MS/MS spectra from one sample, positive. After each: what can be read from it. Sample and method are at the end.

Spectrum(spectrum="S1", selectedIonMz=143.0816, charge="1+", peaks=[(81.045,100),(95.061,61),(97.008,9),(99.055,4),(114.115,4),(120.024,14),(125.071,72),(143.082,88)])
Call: Ion C6H11N2O2+, likely [M+H]+ of C6H10N2O2; structure open. (p = 0.98). Observed at 82 s.
Assigned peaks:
- 81.045 = C4H5N2+ (loss of C2H6O2)
- 95.061 = C5H7N2+ (loss of CH4O2)
- 99.055 = C4H7N2O+ (loss of C2H4O)
- 125.071 = C6H9N2O+ (loss of H2O)
- 143.082 = C6H11N2O2+ precursor

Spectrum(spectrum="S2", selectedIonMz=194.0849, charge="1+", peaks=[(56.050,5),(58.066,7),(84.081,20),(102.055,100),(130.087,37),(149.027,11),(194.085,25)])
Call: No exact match. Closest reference: Methionine sulfoxide, C[S+]([O-])CCC(N)C(=O)O ([M+H]+ 166.0532), shifted by +28.0313 (+C2H4). (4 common, 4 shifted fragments) Ion C7H16NO3S+, neutral C7H15NO3S. The formula is firmer than the structure. Observed at 88 s.
Assigned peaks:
- 56.050 = C3H6N+ (loss of C4H10O3S)
- 58.066 = C3H8N+ (loss of C4H8O3S)
- 84.081 = C5H10N+ (loss of C2H6O3S)
- 102.055 = C4H8NO2+ (loss of C3H8OS)
- 130.087 = C6H12NO2+ (loss of CH4OS)
- 149.027 = C5H9O3S+ (loss of C2H7N)
- 194.085 = C7H16NO3S+ precursor

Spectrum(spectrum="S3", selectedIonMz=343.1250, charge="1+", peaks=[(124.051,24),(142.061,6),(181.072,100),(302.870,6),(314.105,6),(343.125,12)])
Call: Ion C13H19N4O7+, likely [M+H]+ of C13H18N4O7; structure open. (p = 0.97). Observed at 306 s.
Candidates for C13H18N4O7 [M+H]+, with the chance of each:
- Cn1c(=O)c2c(ncn2C2OC(CO)C(O)C(O)C2O)n(C)c1=O (9%)
- Cn1c(=O)c2ncn(C3OC(C(O)CO)C(O)C3O)c2n(C)c1=O (5%)
- Cn1cnc2c1c(=O)n(C1OC(CO)C(O)C(O)C1O)c(=O)n2C (in silico) (4%)
- something else (82%)
Assigned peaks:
- 124.051 = C5H6N3O+
- 142.061 = C5H8N3O2+
- 181.072 = C7H9N4O2+ (loss of C6H10O5)
- 343.125 = C13H19N4O7+ precursor

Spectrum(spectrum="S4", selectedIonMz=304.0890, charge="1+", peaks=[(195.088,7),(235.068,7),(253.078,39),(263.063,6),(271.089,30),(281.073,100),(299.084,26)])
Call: No confident match or formula. Observed at 413 s.

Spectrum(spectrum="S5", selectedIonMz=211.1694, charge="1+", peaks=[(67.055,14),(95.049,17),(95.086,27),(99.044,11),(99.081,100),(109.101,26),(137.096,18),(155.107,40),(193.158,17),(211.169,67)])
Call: Ion formula C13H23O2+; adduct and structure open. (p = 0.99). Observed at 942 s.
Assigned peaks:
- 67.055 = C5H7+ (loss of C8H16O2)
- 95.049 = C6H7O+ (loss of C7H16O)
- 95.086 = C7H11+ (loss of C6H12O2)
- 99.044 = C5H7O2+ (loss of C8H16)
- 99.081 = C6H11O+ (loss of C7H12O)
- 109.101 = C8H13+ (loss of C5H10O2)
- 137.096 = C9H13O+ (loss of C4H10O)
- 155.107 = C9H15O2+ (loss of C4H8)
- 193.158 = C13H21O+ (loss of H2O)
- 211.169 = C13H23O2+ precursor

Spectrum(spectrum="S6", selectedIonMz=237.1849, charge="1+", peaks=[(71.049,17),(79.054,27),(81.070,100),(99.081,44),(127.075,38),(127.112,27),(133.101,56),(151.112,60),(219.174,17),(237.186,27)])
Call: Ion formula C15H25O2+; adduct and structure open. (p = 1.00). Observed at 991 s.
Assigned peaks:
- 71.049 = C4H7O+ (loss of C11H18O)
- 79.054 = C6H7+ (loss of C9H18O2)
- 81.070 = C6H9+ (loss of C9H16O2)
- 99.081 = C6H11O+ (loss of C9H14O)
- 127.075 = C7H11O2+ (loss of C8H14)
- 127.112 = C8H15O+ (loss of C7H10O)
- 133.101 = C10H13+ (loss of C5H12O2)
- 151.112 = C10H15O+ (loss of C5H10O)
- 219.174 = C15H23O+ (loss of H2O)
- 237.186 = C15H25O2+ precursor

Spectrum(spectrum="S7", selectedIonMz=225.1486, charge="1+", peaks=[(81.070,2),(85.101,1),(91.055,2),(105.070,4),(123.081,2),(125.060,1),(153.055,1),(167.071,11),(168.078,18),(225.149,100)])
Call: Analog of Germicidin A (CCc1c(O)cc(C(C)CC)oc1=O); mass difference +28.0313, +C2H4. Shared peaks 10, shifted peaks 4. So [M+H]+ of C13H20O3. Treat the relationship as a lead only. Observed at 1060 s.
Assigned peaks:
- 81.070 = C6H9+ (loss of C7H12O3)
- 85.101 = C6H13+ (loss of C7H8O3)
- 91.055 = C7H7+ (loss of C6H14O3)
- 105.070 = C8H9+ (loss of C5H12O3)
- 123.081 = C8H11O+ (loss of C5H10O2)
- 125.060 = C7H9O2+ (loss of C6H12O)
- 153.055 = C8H9O3+ (loss of C5H12)
- 167.071 = C9H11O3+ (loss of C4H10)
- 168.078 = C9H12O3+•
- 225.149 = C13H21O3+ precursor

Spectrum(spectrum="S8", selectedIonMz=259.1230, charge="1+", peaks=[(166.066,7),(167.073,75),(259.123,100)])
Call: Ion C18H15N2+, likely [M+H]+ of C18H14N2; structure open. Likely class: Indoles and derivatives. (p = 0.98). Observed at 1093 s.
Candidates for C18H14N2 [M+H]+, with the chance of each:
- N-phenylcarbazol-9-amine, c1ccc(Nn2c3ccccc3c3ccccc32)cc1 (39%)
- something else (61%)
Assigned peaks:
- 166.066 = C12H8N+ (loss of C6H7N)
- 167.073 = C12H9N+•
- 259.123 = C18H15N2+ precursor

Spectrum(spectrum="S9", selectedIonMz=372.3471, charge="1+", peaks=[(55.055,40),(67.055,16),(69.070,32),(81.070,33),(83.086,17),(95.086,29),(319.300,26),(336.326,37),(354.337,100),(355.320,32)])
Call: Ion C22H46NO3+, likely [M+H]+ of C22H45NO3; structure open. (p = 0.89). Observed at 1109 s.
Assigned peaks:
- 55.055 = C4H7+
- 67.055 = C5H7+
- 69.070 = C5H9+
- 81.070 = C6H9+
- 83.086 = C6H11+
- 95.086 = C7H11+
- 319.300 = C22H39O+ (loss of 2 H2O + NH3)
- 336.326 = C22H42NO+ (loss of 2 H2O)
- 354.337 = C22H44NO2+ (loss of H2O)
- 355.320 = C22H43O3+ (loss of NH3)

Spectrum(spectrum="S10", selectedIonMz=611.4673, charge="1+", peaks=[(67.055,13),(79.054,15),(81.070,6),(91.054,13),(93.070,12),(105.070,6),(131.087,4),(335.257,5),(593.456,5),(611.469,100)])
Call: Ion C39H63O5+, likely [M+H]+ of C39H62O5; structure open. (p = 0.91). Observed at 1184 s.
Assigned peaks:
- 67.055 = C5H7+
- 79.054 = C6H7+
- 81.070 = C6H9+
- 91.054 = C7H7+
- 93.070 = C7H9+
- 105.070 = C8H9+
- 131.087 = C10H11+
- 593.456 = C39H61O4+ (loss of H2O)
- 611.469 = C39H63O5+ precursor

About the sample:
Organism or sample type: Camellia sinensis
MS platform: Thermo Q-Exactive Focus
Preparation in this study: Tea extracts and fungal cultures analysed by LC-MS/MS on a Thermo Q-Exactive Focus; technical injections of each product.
Sample: factory: China Tea (Wuzhou) Co. Ltd; time: 2 years storage; treatment: Liubao tea; material: dark tea leaves
Study: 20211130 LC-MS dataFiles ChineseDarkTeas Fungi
Tags: Chinese dark teas, fungi
